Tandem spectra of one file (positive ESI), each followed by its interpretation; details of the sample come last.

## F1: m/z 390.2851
strong (>30%): 203.128 [C10H19O4+] 125.096 [C8H13O+] 189.112 [C9H17O4+]
medium (5-30%): 97.101 [C7H13+] 153.091 [C9H13O2+] 83.086 [C6H11+] 135.080 [C9H11O+] 107.086 [C8H11+] 359.243 [C19H35O6+ (loss of CH5N)] 139.112 [C9H15O+] 111.081 [C7H11O+] 157.122 [C9H17O2+] 139.075 [C8H11O2+] 157.086 [C8H13O3+] 185.117 [C10H17O3+] 217.144 [C11H21O4+] 93.070 [C7H9+] 171.102 [C9H15O3+] 121.101 [C9H13+]
weak (<5%): 81.070 [C6H9+] 143.107 79.054 171.138 334.171 153.127 95.086
Interpretation: Composition C20H40NO6+; not identified further. It comes off at 10.8 min.

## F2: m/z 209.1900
strong (>30%): 209.190 [C14H25O+ precursor]
medium (5-30%): 111.080 [C7H11O+ (loss of C7H14)] 95.086 [C7H11+] 97.065 [C6H9O+] 93.070 [C7H9+] 107.086 [C8H11+] 81.070 [C6H9+]
weak (<5%): 121.101 [C9H13+ (loss of C5H12O)] 125.096 [C8H13O+ (loss of C6H12)] 109.101 [C8H13+] 135.117 [C10H15+ (loss of C4H10O)] 153.127 [C10H17O+ (loss of C4H8)] 83.086 [C6H11+] 83.049 [C5H7O+] 85.101 [C6H13+] 191.179 [C14H23+ (loss of H2O)] 139.112 [C9H15O+ (loss of C5H10)] 113.096 [C7H13O+ (loss of C7H12)] 97.101 [C7H13+] 79.055 [C6H7+] 149.132 [C11H17+ (loss of C3H8O)] 151.148 [C11H19+ (loss of C3H6O)] 167.143 [C11H19O+ (loss of C3H6)] 123.117 [C9H15+ (loss of C5H10O)] 153.091 85.065 [C5H9O+] 99.081 [C6H11O+] 165.164 [C12H21+ (loss of C2H4O)] 135.081 149.096 91.054 194.109 137.132 123.080 95.049 133.101
Interpretation: Composition C14H25O+; not identified further. It comes off at 10.8 min.

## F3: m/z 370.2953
strong (>30%): 227.128 [C12H19O4+] 121.065 [C8H9O+] 203.047 165.091 [C10H13O2+] 329.187 89.060 85.101 [C6H13+]
medium (5-30%): 133.086 93.070 [C7H9+] 139.075 [C8H11O2+] 147.080 [C10H11O+]
weak (<5%): 95.049 [C6H7O+] 209.117 183.102 91.054
Interpretation: Ion C21H40NO4+, likely [M+NH4]+ of C21H36O4; structure open. It comes off at 10.7 min.
Candidates for C21H36O4 [M+NH4]+, with the chance of each: CCCCCCC(C)(C)c1ccc(OCCOCCOCCO)cc1: 19%; 2-[2-[2-(4-nonylphenoxy)ethoxy]ethoxy]ethanol, CCCCCCCCCc1ccc(OCCOCCOCCO)cc1: 4%; none of these: 77%

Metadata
Source given for the study: environmental samples
MS platform: Q Exactive
Run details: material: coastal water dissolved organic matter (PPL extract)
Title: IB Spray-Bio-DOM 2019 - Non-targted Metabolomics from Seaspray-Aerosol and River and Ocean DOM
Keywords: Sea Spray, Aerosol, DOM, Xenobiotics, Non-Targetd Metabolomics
